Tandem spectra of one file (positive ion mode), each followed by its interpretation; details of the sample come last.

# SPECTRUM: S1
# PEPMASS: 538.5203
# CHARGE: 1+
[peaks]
    102.091;16 "C5H12NO+"
    181.159;17 "C12H21O+"
    252.261;19
    264.268;100 "C18H34N+"
    264.301;17
    265.271;21
    282.277;26 "C18H36NO+"
    283.280;21
    371.241;17
    520.506;26 "C34H66NO2+ (loss of H2O)"
Level 3: Cer 18:1;O2/16:0 | C34H67NO3 | [M+H]+. Double-bond positions are not determined. It comes off at 8.4 min.

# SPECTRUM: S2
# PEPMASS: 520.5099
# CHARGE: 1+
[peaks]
    123.084;42
    207.101;39
    231.894;41
    235.166;38
    253.112;38
    264.266;100
    270.317;57 "C18H40N+"
    282.279;63 "C18H36NO+"
    323.994;47
    513.238;39
[M+H-H2O]+ of Cer 18:1;O2/16:0, C34H67NO3 (rule-based lipid annotation). It comes off at 8.8 min.

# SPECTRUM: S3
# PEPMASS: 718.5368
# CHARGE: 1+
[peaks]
    184.071;17
    193.120;14
    226.956;18
    308.327;13
    421.197;17 "C19H34O8P+"
    575.501;17 "C37H67O4+"
    576.511;16 "C33H71NO4P+"
    577.520;100 "C37H69O4+"
    578.525;24
    579.532;27 "C37H71O4+"
The ion is C39H77NO8P+. Class: Glycerophospholipids. Estimated probability 0.92. It comes off at 13.1 min.

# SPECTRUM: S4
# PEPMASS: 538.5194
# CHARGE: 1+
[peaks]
    101.065;11
    201.868;13
    252.269;21 "C17H34N+"
    264.268;100 "C18H34N+"
    265.272;26
    276.310;11
    327.211;11
    330.061;11
    349.181;11
    536.352;12
[M+H]+ of Cer 18:1;O2/16:0, C34H67NO3 (rule-based lipid annotation). Double-bond positions are not determined. It comes off at 8.5 min.

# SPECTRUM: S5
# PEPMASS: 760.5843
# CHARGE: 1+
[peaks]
    184.072;100 "C5H15NO4P+"
    185.081;12 "C9H13O4+"
    249.104;7
    253.064;7
    258.145;7 "C9H25NO5P+"
    313.225;7
    617.551;10 "C40H73O4+"
    618.553;9 "C36H77NO4P+"
    758.544;8
    760.586;12 "precursor"
Fragments are those of a phosphatidylcholine. Mass fits PC 34:1, C42H82NO8P, as [M+H]+. Sum composition; the individual chains are not resolved. It comes off at 11.1 min.

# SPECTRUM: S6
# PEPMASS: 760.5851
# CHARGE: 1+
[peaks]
    164.930;11
    184.073;100 "C5H15NO4P+"
    184.102;9
    185.082;13 "C9H13O4+"
    196.872;8
    237.108;11
    438.276;9
    491.211;7
    617.548;11 "C40H73O4+"
    618.549;12
[M+H]+ of PC 34:1, C42H82NO8P (rule-based lipid annotation). It comes off at 8.3 min.

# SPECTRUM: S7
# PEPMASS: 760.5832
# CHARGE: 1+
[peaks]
    123.115;11
    170.968;12 "C2H4O7P+"
    184.072;100 "C5H15NO4P+"
    185.067;24 "C8H11NO4+•"
    216.971;12
    237.105;11
    265.265;12
    299.225;12 "C20H29NO+•"
    469.374;12
    758.033;12
Level 3: PC 34:1 | C42H82NO8P | [M+H]+. Sum composition; the individual chains are not resolved. It comes off at 12.6 min.

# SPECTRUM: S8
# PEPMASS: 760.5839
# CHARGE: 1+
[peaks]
    111.109;12
    158.044;15 "C6H8NO4+"
    164.091;10 "C6H14NO4+"
    184.072;100 "C9H12O4+•"
    185.078;17
    321.247;12
    528.206;10
    617.550;24 "C40H73O4+"
    757.529;16
    760.594;30
Level 3: PC 34:1 | C42H82NO8P | [M+H]+. It comes off at 11.1 min.

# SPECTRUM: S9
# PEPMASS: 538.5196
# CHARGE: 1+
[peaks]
    79.050;4
    124.054;4
    183.117;4
    252.269;13 "C17H34N+"
    253.272;8
    256.262;5 "C16H34NO+"
    264.268;100 "C18H34N+"
    265.272;24
    282.278;14 "C18H36NO+"
    503.500;4
Level 3: Cer 18:1;O2/16:0 | C34H67NO3 | [M+H]+. It comes off at 8.8 min.

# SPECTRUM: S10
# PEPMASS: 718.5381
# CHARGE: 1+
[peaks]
    116.085;16
    151.147;21 "C11H19+"
    165.170;17
    184.069;22
    265.171;17
    575.501;28 "C37H67O4+"
    577.518;100 "C37H69O4+"
    578.522;47
    579.519;30
    716.604;15
The ion is C39H77NO8P+. Estimated probability 0.95. It comes off at 11.3 min.

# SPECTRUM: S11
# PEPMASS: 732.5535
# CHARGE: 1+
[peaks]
    85.067;15
    95.083;14
    109.100;28 "C8H13+"
    121.096;14
    124.085;15
    205.194;20 "C15H25+"
    436.343;15 "C26H46NO4+"
    591.531;100 "C38H71O4+"
    592.537;54
    607.391;17
Fragments are those of a phosphatidylethanolamine. Mass fits PE 35:1, C40H78NO8P, as [M+H]+. It comes off at 12.0 min.

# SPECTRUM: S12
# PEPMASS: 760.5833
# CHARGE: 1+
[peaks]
    102.066;14
    133.084;11
    184.071;100 "C9H12O4+•"
    265.287;10 "C19H37+"
    407.288;10
    575.499;9 "C37H67O4+"
    617.455;11 "C34H66O7P+"
    617.554;12
    618.550;13
    758.550;9
Level 3: PC 34:1 | C42H82NO8P | [M+H]+. It comes off at 10.8 min.

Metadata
Organism or sample type: Pseudomonas aeruginosa
MS platform: maXis
Treatment: bicarbonate
Strain: PAO1
Project: Bicarbonate and Pseudomonas 3D
